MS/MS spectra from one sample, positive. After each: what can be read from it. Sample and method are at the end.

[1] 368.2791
60.0448 8 C2H6NO+
67.0544 7 C5H7+
81.0701 7 C6H9+
93.0701 8 C7H9+
107.0855 7 C8H11+
109.1010 6 C8H13+
259.2041 7
276.2320 20 C18H30NO+ loss of C3H8O3
277.2146 10 C18H29O2+ loss of C3H9NO2
291.2323 10 C19H31O2+ loss of C2H7NO2
308.2576 100 C19H34NO2+ loss of C2H4O2
309.2635 9
350.2685 9 C21H36NO3+ loss of H2O
368.2796 44 C21H38NO4+ (precursor)
ID: Ion formula C21H38NO4+; adduct and structure open. tR 289 s.

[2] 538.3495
86.0963 20 C5H12N+
104.1069 93 C5H14NO+
125.0001 4 C2H6O4P+
184.0730 100 C5H15NO4P+
520.3359 3
538.3482 5 C26H53NO8P+ (precursor)
ID: Lipid LPC 18:1;O (C26H52NO8P, [M+H]+); chains and positions are not fixed. tR 335 s.

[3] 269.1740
57.0339 22 C3H5O+
67.0545 59 C5H7+
69.0701 24 C5H9+
79.0541 27 C6H7+ loss of C9H18O4
81.0700 100 C6H9+ loss of C9H16O4
83.0855 26 C6H11+ loss of C9H14O4
93.0699 62 C7H9+ loss of C8H16O4
95.0855 32 C7H11+ loss of C8H14O4
107.0854 46 C8H11+ loss of C7H14O4
121.1011 20 C9H13+ loss of C6H12O4
149.1326 58 C11H17+ loss of C4H8O4
159.1172 38 C12H15+ loss of C3H10O4
195.1377 21 C12H19O2+ loss of C3H6O2
269.1736 64 C15H25O4+ (precursor)
ID: Ion formula C15H25O4+; adduct and structure open. tR 316 s.

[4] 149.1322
67.0545 14 C5H7+ loss of C6H10
67.9350 3
69.0701 7 C5H9+ loss of C6H8
79.0543 15 C6H7+ loss of C5H10
81.0699 40 C6H9+ loss of C5H8
83.0854 4 C6H11+ loss of C5H6
93.0698 46 C7H9+ loss of C4H8
95.0853 5 C7H11+ loss of C4H6
105.0699 2
107.0489 3
107.0854 39 C8H11+ loss of C3H6
121.0284 3
121.1009 18 C9H13+ loss of C2H4
149.1323 100 C11H17+ (precursor)
ID: Ion formula C11H17+; adduct and structure open. tR 343 s.

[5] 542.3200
53.9228 4
71.0156 5
86.0963 23 C5H12N+
88.0392 11 C3H6NO2+
104.1068 31 C5H14NO+
127.0328 13
144.9564 6
167.1439 7
184.0732 100 C5H15NO4P+
185.0764 6
294.7510 7
375.1556 8 C17H28O7P+ loss of C11H21N
389.1685 7
498.3664 8
ID: [M+H]+ of LPC 20:5, C28H48NO7P (rule-based lipid annotation). tR 293 s.

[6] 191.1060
91.0540 9 C7H7+ loss of C5H8O2
117.0697 74 C9H9+ loss of C3H6O2
131.0854 100 C10H11+ loss of C2H4O2
132.0888 4
159.0804 38 C11H11O+ loss of CH4O
160.0842 4
191.1065 29 C12H15O2+ (precursor)
ID: Ion formula C12H15O2+; adduct and structure open. tR 285 s.

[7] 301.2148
71.0857 36 C5H11+
99.0802 28 C6H11O+
117.0696 18 C9H9+ loss of C11H20O2
129.0697 11 C10H9+ loss of C10H20O2
131.0854 23 C10H11+ loss of C10H18O2
141.1270 36 C9H17O+ loss of C11H12O
143.0863 20 C11H11+ loss of C9H18O2
145.1012 12 C11H13+ loss of C9H16O2
169.1014 21 C13H13+ loss of C7H16O2
171.1167 24 C13H15+ loss of C7H14O2
187.1117 11 C13H15O+ loss of C7H14O
239.1782 12 C18H23+ loss of C2H6O2
283.2053 26 C20H27O+ loss of H2O
301.2151 100 C20H29O2+ (precursor)
ID: Ion formula C20H29O2+; adduct and structure open. tR 318 s.

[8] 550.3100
60.0812 5 C3H10N+
86.0964 20 C5H12N+
104.1069 73 C5H14NO+
124.9996 7 C2H6O4P+
184.0732 100 C5H15NO4P+
550.3136 6 C26H49NO9P+ (precursor)
ID: Ion formula C26H49NO9P+; adduct and structure open. Likely class: Glycerophospholipids. tR 280 s.

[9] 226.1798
55.0548 8 C4H7+ loss of C9H17NO2
69.0702 14 C5H9+ loss of C8H15NO2
81.0700 39 C6H9+ loss of C7H15NO2
83.0855 36 C6H11+ loss of C7H13NO2
93.0698 20 C7H9+ loss of C6H15NO2
95.0852 26 C7H11+ loss of C6H13NO2
97.0649 8 C6H9O+ loss of C7H15NO
97.1010 26 C7H13+ loss of C6H11NO2
107.0853 21 C8H11+ loss of C5H13NO2
121.1011 23 C9H13+ loss of C4H11NO2
163.1481 51 C12H19+ loss of CH5NO2
180.1744 89 C12H22N+ loss of CH2O2
181.1587 17 C12H21O+ loss of CH3NO
226.1801 100 C13H24NO2+ (precursor)
ID: Ion formula C13H24NO2+; adduct and structure open. tR 259 s.
Structure candidates, most likely first: 13-amino-13-oxotridecanoic acid, NC(=O)CCCCCCCCCCCC(=O)O as [M+H-H2O]+ (in silico) 0.09 | azacyclotetradecane-2,14-dione, O=C1CCCCCCCCCCCC(=O)N1 as [M+H]+ 0.03 | 12-(methylamino)-12-oxododecanoic acid, CNC(=O)CCCCCCCCCCC(=O)O as [M+H-H2O]+ 0.03 | none of these 0.85

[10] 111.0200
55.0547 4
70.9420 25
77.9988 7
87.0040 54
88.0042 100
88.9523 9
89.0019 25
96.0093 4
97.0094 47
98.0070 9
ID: Unassigned. tR 333 s.

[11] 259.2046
71.0857 13 C5H11+ loss of C13H16O
81.0700 21 C6H9+ loss of C12H18O
99.0801 13 C6H11O+ loss of C12H16
105.0697 27 C8H9+ loss of C10H18O
117.0698 12 C9H9+ loss of C9H18O
119.0856 12 C9H11+ loss of C9H16O
143.0853 27 C11H11+ loss of C7H16O
145.1009 48 C11H13+ loss of C7H14O
147.1164 31 C11H15+ loss of C7H12O
161.1320 24 C12H17+ loss of C6H10O
171.1167 12 C13H15+ loss of C5H12O
185.1323 25 C14H17+ loss of C4H10O
241.1942 39 C18H25+ loss of H2O
259.2052 100 C18H27O+ (precursor)
ID: Ion formula C18H27O+; adduct and structure open. tR 307 s.

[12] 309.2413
67.0545 43 C5H7+
69.0701 34 C5H9+
71.0857 44 C5H11+
81.0699 51 C6H9+
93.0697 47 C7H9+
95.0854 48 C7H11+
99.0802 36 C6H11O+
107.0853 40 C8H11+
121.1008 29 C9H13+ loss of C10H20O3
123.0801 40 C8H11O+ loss of C11H22O2
135.1165 45 C10H15+ loss of C9H18O3
151.1114 32 C10H15O+ loss of C9H18O2
277.2154 100 C18H29O2+ loss of CH4O
309.2409 31 C19H33O3+ (precursor)
ID: Level 3: related to FA 18:3;O, with +CH2 (+14.0157 Da). Formula C19H32O3, [M+H]+. Suggests one more CH2 (methylated form or homolog). The link is tentative. tR 306 s.

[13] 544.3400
60.0811 6 C3H10N+
86.0965 26 C5H12N+
88.0392 12 C3H6NO2+
104.1068 67 C5H14NO+
106.0495 7 C3H8NO3+
117.0697 5 C9H9+
124.9995 8 C2H6O4P+
184.0730 100 C5H15NO4P+
185.0765 8
267.2104 6 C20H27+
285.2211 3
359.2574 8 C23H35O3+ loss of C5H16NO4P
544.3380 6 C28H51NO7P+ (precursor)
ID: lysophosphatidylcholine; LPC 20:4; C28H50NO7P; [M+H]+. The chain is known only by its carbons and double bonds. tR 306 s.

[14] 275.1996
81.0698 11 C6H9+ loss of C12H18O2
91.0541 12 C7H7+ loss of C11H20O2
93.0696 12 C7H9+ loss of C11H18O2
105.0698 19 C8H9+ loss of C10H18O2
117.0696 6 C9H9+ loss of C9H18O2
119.0854 20 C9H11+ loss of C9H16O2
131.0855 13 C10H11+ loss of C8H16O2
133.1006 21 C10H13+ loss of C8H14O2
145.1009 19 C11H13+ loss of C7H14O2
147.1171 24 C11H15+ loss of C7H12O2
161.1319 10 C12H17+ loss of C6H10O2
201.1636 17 C15H21+ loss of C3H6O2
268.8906 15
275.1998 100 C18H27O2+ (precursor)
ID: Ion formula C18H27O2+; adduct and structure open. Likely class: Fatty Acyls. tR 323 s.

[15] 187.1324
59.0496 4 C3H7O+ loss of C7H12O2
67.0545 58 C5H7+ loss of C5H12O3
81.0700 8 C6H9+ loss of C4H10O3
83.0856 8 C6H11+ loss of C4H8O3
85.0649 4 C5H9O+ loss of C5H10O2
88.0214 10
91.0542 5 C7H7+ loss of C3H12O3
95.0855 8 C7H11+ loss of C3H8O3
109.1010 100 C8H13+ loss of C2H6O3
117.0695 4 C9H9+ loss of CH10O3
119.0856 7 C9H11+ loss of CH8O3
137.0962 5 C9H13O+ loss of CH6O2
155.1064 7 C9H15O2+ loss of CH4O
173.1170 17 C9H17O3+ loss of CH2
ID: Ion C10H19O3+, likely [M+H]+ of C10H18O3; structure open. tR 308 s.
Structure candidates for C10H18O3 [M+H]+, most likely first: Methyl 9-oxononanoate, COC(=O)CCCCCCCC=O 0.18 | none of these 0.82

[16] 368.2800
57.0697 4
60.0812 8 C3H10N+
62.9141 4
67.0546 4
81.0699 8 C6H9+
85.0284 100 C4H5O2+
93.0698 5 C7H9+
95.0856 8 C7H11+
107.0851 5 C8H11+
276.2314 5 C18H30NO+ loss of C3H8O3
279.7480 5
308.2575 49 C19H34NO2+ loss of C2H4O2
368.2825 36 C21H38NO4+ (precursor)
ID: Ion formula C21H38NO4+; adduct and structure open. Likely class: Fatty Acyls. tR 320 s.

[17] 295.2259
67.0546 46 C5H7+
69.0702 30 C5H9+
71.0858 26 C5H11+
81.0700 50 C6H9+
93.0699 48 C7H9+
95.0855 51 C7H11+
107.0856 28 C8H11+ loss of C10H20O3
109.1011 34 C8H13+ loss of C10H18O3
111.0803 43 C7H11O+ loss of C11H20O2
123.0804 32 C8H11O+ loss of C10H20O2
135.1167 28 C10H15+ loss of C8H16O3
137.0959 40 C9H13O+ loss of C9H18O2
277.2154 100 C18H29O2+ loss of H2O
295.2262 94 C18H31O3+ (precursor)
ID: Ion formula C18H31O3+; adduct and structure open. tR 264 s.

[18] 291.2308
79.0543 22 C6H7+
81.0699 32 C6H9+
93.0698 49 C7H9+ loss of C12H22O2
95.0853 26 C7H11+ loss of C12H20O2
107.0854 39 C8H11+ loss of C11H20O2
121.1010 42 C9H13+ loss of C10H18O2
133.1008 23 C10H13+ loss of C9H18O2
135.1166 46 C10H15+ loss of C9H16O2
147.1168 24 C11H15+ loss of C8H16O2
149.1324 33 C11H17+ loss of C8H14O2
175.1479 23 C13H19+ loss of C6H12O2
217.1951 33 C16H25+ loss of C3H6O2
259.2054 28 C18H27O+ loss of CH4O
291.2310 100 C19H31O2+ (precursor)
ID: Ion formula C19H31O2+; adduct and structure open. Likely class: Fatty Acyls. tR 307 s.

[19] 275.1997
105.0696 8 C8H9+ loss of C10H18O2
117.0692 6 C9H9+ loss of C9H18O2
119.0853 8 C9H11+ loss of C9H16O2
131.0852 23 C10H11+ loss of C8H16O2
145.1012 24 C11H13+ loss of C7H14O2
147.1163 20 C11H15+ loss of C7H12O2
159.0798 8 C11H11O+ loss of C7H16O
159.1166 9 C12H15+ loss of C6H12O2
201.1631 40 C15H21+ loss of C3H6O2
243.1751 8
250.8792 21
267.8810 8
268.8902 30
275.1999 100 C18H27O2+ (precursor)
ID: Ion formula C18H27O2+; adduct and structure open. tR 290 s.

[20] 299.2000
93.0698 6 C7H9+
129.0700 7 C10H9+ loss of C10H18O2
131.0857 7 C10H11+ loss of C10H16O2
143.0854 8 C11H11+ loss of C9H16O2
155.0858 8 C12H11+ loss of C8H16O2
157.1013 9 C12H13+ loss of C8H14O2
169.1011 22 C13H13+ loss of C7H14O2
171.1167 6 C13H15+ loss of C7H12O2
183.1169 9 C14H15+ loss of C6H12O2
239.1431 6 C17H19O+ loss of C3H8O
239.1793 7 C18H23+ loss of C2H4O2
253.1945 8 C19H25+ loss of CH2O2
281.1906 10 C20H25O+ loss of H2O
299.1992 100 C20H27O2+ (precursor)
ID: Ion formula C20H27O2+; adduct and structure open. tR 287 s.

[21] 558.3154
86.0964 18 C5H12N+
104.1069 100 C5H14NO+
146.9815 13 C2H5NaO4P+
375.2505 8 C21H36NaO4+ loss of C5H14NO4P
499.2423 29 C23H41NaO8P+ loss of C3H9N
500.2450 3
ID: Ion C26H50NNaO8P+, likely [M+Na]+ of C26H50NO8P; structure open. Likely class: Glycerophospholipids. tR 286 s.

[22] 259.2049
105.0696 39 C8H9+ loss of C10H18O
119.0856 21 C9H11+ loss of C9H16O
129.0697 19 C10H9+ loss of C8H18O
143.0853 33 C11H11+ loss of C7H16O
145.1010 30 C11H13+ loss of C7H14O
147.1170 25 C11H15+ loss of C7H12O
161.0957 22 C11H13O+ loss of C7H14
161.1323 31 C12H17+ loss of C6H10O
171.1163 21 C13H15+ loss of C5H12O
173.1324 23 C13H17+ loss of C5H10O
185.1322 25 C14H17+ loss of C4H10O
199.1485 28 C15H19+ loss of C3H8O
241.1951 38 C18H25+ loss of H2O
259.2053 100 C18H27O+ (precursor)
ID: Ion formula C18H27O+; adduct and structure open. tR 338 s.

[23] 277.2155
67.0545 24 C5H7+
79.0544 25 C6H7+ loss of C12H22O2
81.0700 22 C6H9+ loss of C12H20O2
93.0698 47 C7H9+ loss of C11H20O2
95.0854 21 C7H11+ loss of C11H18O2
105.0697 15 C8H9+ loss of C10H20O2
107.0855 29 C8H11+ loss of C10H18O2
111.0803 14 C7H11O+ loss of C11H18O
121.1013 19 C9H13+ loss of C9H16O2
135.1164 23 C10H15+ loss of C8H14O2
147.1169 15 C11H15+ loss of C7H14O2
149.1324 21 C11H17+ loss of C7H12O2
259.2054 15 C18H27O+ loss of H2O
277.2156 100 C18H29O2+ (precursor)
ID: Ion formula C18H29O2+; adduct and structure open. tR 262 s.

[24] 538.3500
60.0811 7 C3H10N+
86.0964 20 C5H12N+
104.1068 77 C5H14NO+
124.9991 6 C2H6O4P+
184.0729 100 C5H15NO4P+
185.0762 8
520.3400 11 C26H51NO7P+ loss of H2O
ID: Lipid LPC 18:1;O (C26H52NO8P, [M+H]+); chains and positions are not fixed. tR 304 s.

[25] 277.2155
67.0545 21 C5H7+
71.0857 18 C5H11+
79.0543 23 C6H7+ loss of C12H22O2
81.0699 25 C6H9+ loss of C12H20O2
93.0697 45 C7H9+ loss of C11H20O2
95.0855 22 C7H11+ loss of C11H18O2
99.0804 14 C6H11O+ loss of C12H18O
107.0853 27 C8H11+ loss of C10H18O2
121.1009 21 C9H13+ loss of C9H16O2
135.1167 26 C10H15+ loss of C8H14O2
149.1324 17 C11H17+ loss of C7H12O2
161.1327 11 C12H17+ loss of C6H12O2
163.1116 17 C11H15O+ loss of C7H14O
277.2156 100 C18H29O2+ (precursor)
ID: Ion formula C18H29O2+; adduct and structure open. tR 320 s.

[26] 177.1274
79.0543 10 C6H7+ loss of C6H10O
81.0699 15 C6H9+ loss of C6H8O
91.0541 7 C7H7+ loss of C5H10O
93.0698 18 C7H9+ loss of C5H8O
105.0695 6 C8H9+ loss of C4H8O
107.0491 6 C7H7O+ loss of C5H10
107.0855 9 C8H11+ loss of C4H6O
117.0696 17 C9H9+ loss of C3H8O
131.0852 13 C10H11+ loss of C2H6O
133.1008 18 C10H13+ loss of C2H4O
135.1163 6 C10H15+ loss of C2H2O
149.1324 11 C11H17+ loss of CO
159.1168 31 C12H15+ loss of H2O
177.1271 100 C12H17O+ (precursor)
ID: Ion formula C12H17O+; adduct and structure open. tR 308 s.

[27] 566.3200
60.0811 6 C3H10N+
86.0963 22 C5H12N+
104.1068 88 C5H14NO+
124.9998 3
184.0730 100
ID: Ion formula C28H50NNaO7P+; adduct and structure open. Likely class: Glycerophospholipids. tR 302 s.

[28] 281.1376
57.0339 16 C3H5O+
61.0288 12 C2H5O2+
69.0337 37 C4H5O+
81.0336 6 C5H5O+
83.0491 17 C5H7O+ loss of C10H14O4
85.0284 16 C4H5O2+ loss of C11H16O3
91.0389 11 C3H7O3+ loss of C12H14O2
107.0854 58 C8H11+ loss of C7H10O5
111.0438 11 C6H7O2+ loss of C9H14O3
119.0855 11 C9H11+ loss of C6H10O5
129.0545 12 C6H9O3+ loss of C9H12O2
135.0802 100 C9H11O+ loss of C6H10O4
147.0648 7 C6H11O4+ loss of C9H10O
ID: Ion formula C15H21O5+; adduct and structure open. tR 334 s.
Structure candidates for C15H22O6 [M+H-H2O]+, most likely first: Cc1ccc(C2OC(CO)C(O)C(C(O)CO)O2)cc1C 0.27 | Cc1ccc(C2OCC(O)C(C(O)C(O)CO)O2)cc1C 0.09 | Cc1ccc(C2OCC(O)C(C(O)C(O)CO)O2)c(C)c1 0.07 | none of these 0.57

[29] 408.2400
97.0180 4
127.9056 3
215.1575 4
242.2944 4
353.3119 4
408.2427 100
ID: Not annotated. tR 327 s.

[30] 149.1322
55.0182 3
67.0546 18 C5H7+ loss of C6H10
69.0701 6 C5H9+ loss of C6H8
79.0543 24 C6H7+ loss of C5H10
81.0700 47 C6H9+ loss of C5H8
91.0541 7 C7H7+ loss of C4H10
93.0698 57 C7H9+ loss of C4H8
95.0854 3 C7H11+ loss of C4H6
107.0854 47 C8H11+ loss of C3H6
121.0282 3
121.1010 16 C9H13+ loss of C2H4
122.0191 3
131.0856 3
149.1324 100 C11H17+ (precursor)
ID: Ion formula C11H17+; adduct and structure open. tR 264 s.

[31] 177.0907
103.0540 11 C8H7+ loss of C3H6O2
115.0538 6 C9H7+ loss of C2H6O2
117.0697 100 C9H9+ loss of C2H4O2
118.0730 6
135.0802 4 C9H11O+ loss of C2H2O
145.0646 3
148.0758 3
177.0907 19 C11H13O2+ (precursor)
ID: Ion formula C11H13O2+; adduct and structure open. tR 256 s.
Structure candidates for C11H12O2 [M+H]+, most likely first: Cinnamyl acetate, CC(=O)OCC=Cc1ccccc1 0.34 | none of these 0.66

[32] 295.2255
67.0544 34 C5H7+
69.0701 33 C5H9+
81.0699 49 C6H9+
93.0699 44 C7H9+
95.0854 66 C7H11+
109.1010 39 C8H13+ loss of C10H18O3
111.0804 35 C7H11O+ loss of C11H20O2
119.0851 36 C9H11+ loss of C9H20O3
121.1010 37 C9H13+ loss of C9H18O3
137.0959 66 C9H13O+ loss of C9H18O2
139.1115 40 C9H15O+ loss of C9H16O2
249.2207 32 C17H29O+ loss of CH2O2
277.2155 96 C18H29O2+ loss of H2O
295.2258 100 C18H31O3+ (precursor)
ID: Ion formula C18H31O3+; adduct and structure open. tR 306 s.

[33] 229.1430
57.0339 11 C3H5O+ loss of C9H16O3
59.0496 3
67.0545 52 C5H7+ loss of C7H14O4
81.0698 4
83.0856 5 C6H11+ loss of C6H10O4
84.9596 4
91.0538 5 C7H7+ loss of C5H14O4
109.1011 100 C8H13+ loss of C4H8O4
119.0852 5 C9H11+ loss of C3H10O4
137.0957 4 C9H13O+ loss of C3H8O3
155.1060 12 C9H15O2+ loss of C3H6O2
169.1008 5
173.1168 29 C9H17O3+ loss of C3H4O
229.1420 39 C12H21O4+ (precursor)
ID: Ion C12H21O4+, likely [M+H]+ of C12H20O4; structure open. tR 315 s.

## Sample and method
Organism: Mus musculus
Acquired on: Q Exactive
Preparation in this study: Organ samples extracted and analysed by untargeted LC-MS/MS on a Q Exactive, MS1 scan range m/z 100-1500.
Sex: female
Data set: ABX 3D Mouse Plates 22-28
